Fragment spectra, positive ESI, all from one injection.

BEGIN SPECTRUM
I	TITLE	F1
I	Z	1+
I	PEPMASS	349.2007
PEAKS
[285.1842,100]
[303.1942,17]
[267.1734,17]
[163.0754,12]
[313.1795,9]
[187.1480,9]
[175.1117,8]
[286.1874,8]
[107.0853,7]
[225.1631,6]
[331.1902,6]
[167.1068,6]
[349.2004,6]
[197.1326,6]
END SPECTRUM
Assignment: Ion C20H29O5+, likely [M+H]+ of C20H28O5; structure open. Estimated probability 0.99. Eluted at 4.8 min.
Peak formulas, by exact mass: 349.2004 precursor; 331.1902 C20H27O4+ (H2O lost); 313.1795 C20H25O3+ (2 H2O lost); 303.1942 C19H27O3+ (CH2O2 lost); 285.1842 C19H25O2+ (CH2O2 + H2O lost); 267.1734 C19H23O+ (CH6O4 lost); 225.1631 C17H21+; 197.1326 C15H17+; 187.1480 C14H19+; 175.1117 C12H15O+; 167.1068 C10H15O2+; 163.0754 C10H11O2+; 107.0853 C8H11+

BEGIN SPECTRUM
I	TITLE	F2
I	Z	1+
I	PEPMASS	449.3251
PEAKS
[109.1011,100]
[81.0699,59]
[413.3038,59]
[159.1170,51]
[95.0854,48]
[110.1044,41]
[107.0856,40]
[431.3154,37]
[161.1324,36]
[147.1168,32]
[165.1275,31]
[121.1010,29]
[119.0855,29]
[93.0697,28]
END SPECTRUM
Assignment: Composition C27H45O5+; not identified further. Estimated probability 1.00. Eluted at 4.9 min.
Peak formulas, by exact mass: 431.3154 C27H43O4+ (H2O lost); 413.3038 C27H41O3+ (2 H2O lost); 165.1275 C11H17O+; 161.1324 C12H17+; 159.1170 C12H15+; 147.1168 C11H15+; 121.1010 C9H13+; 119.0855 C9H11+; 109.1011 C8H13+; 107.0856 C8H11+; 95.0854 C7H11+; 93.0697 C7H9+; 81.0699 C6H9+

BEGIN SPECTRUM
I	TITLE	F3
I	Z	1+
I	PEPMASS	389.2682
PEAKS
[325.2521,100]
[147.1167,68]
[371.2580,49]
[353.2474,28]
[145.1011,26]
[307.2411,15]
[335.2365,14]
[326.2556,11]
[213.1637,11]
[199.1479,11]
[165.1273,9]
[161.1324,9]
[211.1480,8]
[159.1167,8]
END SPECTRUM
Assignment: Composition C24H37O4+; not identified further. Likely class: Steroids and steroid derivatives. Estimated probability 1.00. Eluted at 5.5 min.
Peak formulas, by exact mass: 371.2580 C24H35O3+ (H2O lost); 353.2474 C24H33O2+ (2 H2O lost); 335.2365 C24H31O+ (3 H2O lost); 325.2521 C23H33O+ (CH2O2 + H2O lost); 307.2411 C23H31+ (CH6O4 lost); 213.1637 C16H21+; 211.1480 C16H19+; 199.1479 C15H19+; 165.1273 C11H17O+; 161.1324 C12H17+; 159.1167 C12H15+; 147.1167 C11H15+; 145.1011 C11H13+

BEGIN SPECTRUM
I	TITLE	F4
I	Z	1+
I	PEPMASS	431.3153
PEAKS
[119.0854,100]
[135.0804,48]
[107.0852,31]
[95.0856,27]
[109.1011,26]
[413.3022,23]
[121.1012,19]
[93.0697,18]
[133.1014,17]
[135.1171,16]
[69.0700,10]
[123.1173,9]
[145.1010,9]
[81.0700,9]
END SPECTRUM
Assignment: Composition C27H43O4+; not identified further. Estimated probability 0.99. Eluted at 5.5 min.
Structure candidates for C27H42O4 [M+H]+, most likely first: 9% Eichlerialactone, C=C(C)C1CCC2(C)C(CCC3C(C4(C)CCC(=O)O4)CCC32C)C1(C)CCC(=O)O; 3% C=C1C2CC3C(C(C)C)C(CC)CC3(C)CC2C(C)=CCC2C(C)OC(=O)C(O)C12O; 88% something else
Peak formulas, by exact mass: 145.1010 C11H13+; 135.1171 C10H15+; 135.0804 C9H11O+; 133.1014 C10H13+; 123.1173 C9H15+; 121.1012 C9H13+; 119.0854 C9H11+; 109.1011 C8H13+; 107.0852 C8H11+; 95.0856 C7H11+; 93.0697 C7H9+; 81.0700 C6H9+; 69.0700 C5H9+

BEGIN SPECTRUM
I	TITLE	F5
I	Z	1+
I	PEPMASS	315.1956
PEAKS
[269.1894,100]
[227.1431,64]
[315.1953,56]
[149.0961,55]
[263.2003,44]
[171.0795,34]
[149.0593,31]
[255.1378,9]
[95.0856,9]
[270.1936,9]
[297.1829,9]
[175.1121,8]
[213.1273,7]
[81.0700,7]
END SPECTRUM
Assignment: Composition C20H27O3+; not identified further. Estimated probability 1.00. Eluted at 5.7 min.
Peak formulas, by exact mass: 315.1953 precursor; 269.1894 C19H25O+ (CH2O2 lost); 255.1378 C17H19O2+ (C3H8O lost); 227.1431 C16H19O+ (C4H8O2 lost); 213.1273 C15H17O+; 175.1121 C12H15O+; 171.0795 C12H11O+; 149.0961 C10H13O+; 149.0593 C9H9O2+; 95.0856 C7H11+; 81.0700 C6H9+

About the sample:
Organism: Rattus norvegicus
Instrument: maXis
Method: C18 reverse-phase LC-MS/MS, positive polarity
Material: feces
Title: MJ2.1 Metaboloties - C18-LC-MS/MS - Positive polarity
